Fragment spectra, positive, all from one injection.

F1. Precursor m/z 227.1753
[64.9504,4], [69.0705,4], [86.0969,100] C5H12N+, [90.9772,6], [94.9721,3], [98.0964,4] C6H12N+, [114.0913,12] C6H12NO+, [130.0677,4], [154.1249,4], [154.1590,18] C10H20N+ (loss of C2H3NO2), [182.1535,15] C11H20NO+ (loss of CH3NO), [199.1800,8] C11H23N2O+ (loss of CO), [224.8945,4], [227.1762,24] C12H23N2O2+ precursor
Assignment: Likely formula C12H22N2O2 ([M+H]+, ion C12H23N2O2+). tR 3.3 min.
Structure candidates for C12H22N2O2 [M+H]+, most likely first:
- 51% Cyclo(L-leucyl-leucyl), CC(C)CC1NC(=O)C(CC(C)C)NC1=O
- 4% Cyclo-(Leu-Ile), CCC(C)C1N=C(O)C(CC(C)C)N=C1O
- 45% none of these

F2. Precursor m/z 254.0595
[92.0499,30] C6H6N+, [93.0575,17] C6H7N+•, [99.0554,16] C4H7N2O+, [108.0449,55] C6H6NO+, [137.0710,8] C7H9N2O+, [141.1022,6], [142.1056,10], [147.0787,14] C8H9N3+•, [156.0114,100] C6H6NO2S+ (loss of C4H6N2O), [160.0862,9] C9H10N3+ (loss of CH2O3S), [181.7947,6], [188.0813,11] C10H10N3O+ (loss of H2O2S), [222.0873,10] C10H12N3O3+ (loss of S), [254.0593,26] C10H12N3O3S+ precursor
Assignment: Likely formula C10H11N3O3S ([M+H]+, ion C10H12N3O3S+). Likely class: Benzene and substituted derivatives. tR 3.4 min.

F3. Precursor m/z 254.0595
[92.0500,32] C6H6N+, [93.0575,23] C6H7N+•, [99.0555,21] C4H7N2O+, [108.0449,56] C6H6NO+, [146.0711,6] C8H8N3+, [147.0791,17] C8H9N3+•, [155.8481,7], [156.0112,100] C6H6NO2S+ (loss of C4H6N2O), [160.0863,12] C9H10N3+ (loss of CH2O3S), [188.0812,10] C10H10N3O+ (loss of H2O2S), [249.9787,7], [254.0591,17] C10H12N3O3S+ precursor
Assignment: Likely formula C10H11N3O3S ([M+H]+, ion C10H12N3O3S+). Likely class: Benzene and substituted derivatives. tR 3.5 min.

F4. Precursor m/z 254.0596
[68.0503,6] C4H6N+, [92.0496,15] C6H6N+, [93.0574,19] C6H7N+•, [99.0553,22] C4H7N2O+, [108.0448,41] C6H6NO+, [109.1018,5], [110.0600,8] C6H8NO+, [130.0646,22] C9H8N+, [147.0793,10] C8H9N3+•, [156.0113,100] C6H6NO2S+ (loss of C4H6N2O), [160.0860,6], [188.0818,7] C10H10N3O+ (loss of H2O2S), [224.8899,9], [254.0592,18] C10H12N3O3S+ precursor
Assignment: Likely formula C10H11N3O3S ([M+H]+, ion C10H12N3O3S+). Likely class: Benzene and substituted derivatives. tR 3.6 min.

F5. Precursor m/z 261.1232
[61.9111,6], [70.0657,84] C4H8N+ pyrrolinium (proline/pyrrolidine immonium), [91.0551,5], [98.0605,28] C5H8NO+, [107.0494,32] C7H7O+ hydroxybenzyl, [120.0809,14], [136.0757,100] C8H10NO+ tyrosine immonium, [147.0441,7] C9H7O2+, [155.0817,19] C7H11N2O2+ (*C1N=C(O)C2CCCN2C1=O), [223.8510,7], [261.1263,45] C14H17N2O3+ precursor
Assignment: cyclo(tyrosyl-prolyl), C14H16N2O3, [M+H]+, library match (level 2). SMILES O=C1C(Cc2ccc(O)cc2)N=C(O)C2CCCN12. Belongs to Organic acids and derivatives > Carboxylic acids and derivatives. tR 3.5 min.

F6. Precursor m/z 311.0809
[68.0500,6] C4H6N+, [92.0499,23] C6H6N+, [108.0447,49] C6H6NO+, [110.0604,5] C6H8NO+, [127.0500,4] C5H7N2O2+, [154.0612,5] C6H8N3O2+, [155.0690,7], [156.0113,77] C6H6NO2S+, [156.0767,100] C6H10N3O2+, [173.0584,5], [218.0227,14] C6H8N3O4S+ (loss of C6H7N), [230.0797,4], [245.1030,24] C12H13N4O2+ (loss of H2O2S), [311.0804,70] C12H15N4O4S+ precursor
Assignment: C12H14N4O4S, seen as [M+H]+. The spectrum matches Sulfadimethoxine, COc1cc(NS(=O)(=O)c2ccc(N)cc2)nc(OC)n1 (MSI level 2). Alternative with the same formula: Sulfadoxine (COc1ncnc(NS(=O)(=O)c2ccc(N)cc2)c1OC). Belongs to Benzenoids > Benzene and substituted derivatives. tR 3.5 min.

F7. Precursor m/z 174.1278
[57.0340,4], [118.0653,9] C8H8N+ (loss of C4H8), [129.0699,8], [131.0731,3], [131.0852,6], [132.0809,26] C9H10N+ (loss of C3H6), [140.8191,2], [144.0806,3] C10H10N+ (loss of C2H6), [145.0885,6] C10H11N+•, [146.0601,2], [158.0965,2] C11H12N+ (loss of CH4), [159.1042,7] C11H13N+•, [174.1277,100] C12H16N+ precursor
Assignment: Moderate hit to 2,2,4-Trimethyl-1,2-dihydroquinoline, CC1=CC(C)(C)Nc2ccccc21; C12H15N as [M+H]+. The formula is firmer than the structure. tR 3.3 min.

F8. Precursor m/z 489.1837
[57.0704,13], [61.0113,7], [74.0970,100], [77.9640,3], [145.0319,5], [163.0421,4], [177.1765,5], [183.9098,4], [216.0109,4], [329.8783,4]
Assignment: No confident match or formula. tR 3.4 min.

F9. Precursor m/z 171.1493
[55.0549,9] C4H7+, [72.0450,97] C3H6NO+ (loss of C6H13N), [83.0860,26] C6H11+ (loss of C3H8N2O), [89.0714,100] C3H9N2O+ (loss of C6H10), [126.0916,3], [171.1492,85] C9H19N2O+ precursor
Assignment: Likely formula C9H18N2O ([M+H]+, ion C9H19N2O+). tR 3.4 min.
Structure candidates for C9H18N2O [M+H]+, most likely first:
- 28% 3-Cyclohexyl-1,1-dimethylurea, CN(C)C(=O)NC1CCCCC1
- 72% none of these

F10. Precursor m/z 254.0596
[68.0499,9] C4H6N+, [70.9030,6], [92.0496,26] C6H6N+, [93.0575,23] C6H7N+•, [99.0556,20] C4H7N2O+, [108.0447,53] C6H6NO+, [147.0791,13] C8H9N3+•, [156.0113,100] C6H6NO2S+ (loss of C4H6N2O), [160.0868,19] C9H10N3+ (loss of CH2O3S), [160.9224,7], [188.0822,8] C10H10N3O+ (loss of H2O2S), [211.9809,6], [224.9096,6], [254.0600,17] C10H12N3O3S+ precursor
Assignment: Likely formula C10H11N3O3S ([M+H]+, ion C10H12N3O3S+). Likely class: Benzene and substituted derivatives. tR 3.7 min.

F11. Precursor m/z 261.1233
[70.0657,74] C4H8N+ pyrrolinium (proline/pyrrolidine immonium), [86.0969,7], [98.0602,24] C5H8NO+, [104.8514,5], [107.0496,33] C7H7O+ hydroxybenzyl, [113.0711,9] C5H9N2O+, [120.0808,16], [136.0757,100] C8H10NO+ tyrosine immonium, [147.0435,8] C9H7O2+, [154.0743,9], [155.0811,16] C7H11N2O2+ (*C1N=C(O)C2CCCN2C1=O), [224.8961,9], [233.1292,7] C13H17N2O2+ (loss of CO), [261.1241,43] C14H17N2O3+ precursor
Assignment: C14H16N2O3, seen as [M+H]+. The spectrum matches cyclo(tyrosyl-prolyl), O=C1C(Cc2ccc(O)cc2)N=C(O)C2CCCN12 (MSI level 2). tR 3.6 min.

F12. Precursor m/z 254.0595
[68.0501,5] C4H6N+, [92.0500,32] C6H6N+, [93.0580,21] C6H7N+•, [99.0556,24] C4H7N2O+, [108.0447,60] C6H6NO+, [110.0607,5] C6H8NO+, [122.0838,13] C7H10N2+•, [134.0715,6] C7H8N3+, [147.0790,14] C8H9N3+•, [156.0113,100] C6H6NO2S+ (loss of C4H6N2O), [160.0868,12] C9H10N3+ (loss of CH2O3S), [188.0814,10] C10H10N3O+ (loss of H2O2S), [226.1341,5], [254.0572,17] C10H12N3O3S+ precursor
Assignment: Likely formula C10H11N3O3S ([M+H]+, ion C10H12N3O3S+). Likely class: Benzene and substituted derivatives. tR 3.3 min.

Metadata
Organism: Bacillus subtilis
Instrument: Q Exactive HF
Preparation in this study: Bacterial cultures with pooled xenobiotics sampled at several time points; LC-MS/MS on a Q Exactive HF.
Time: time point 8
Method: Q Exactive HF
Dataset: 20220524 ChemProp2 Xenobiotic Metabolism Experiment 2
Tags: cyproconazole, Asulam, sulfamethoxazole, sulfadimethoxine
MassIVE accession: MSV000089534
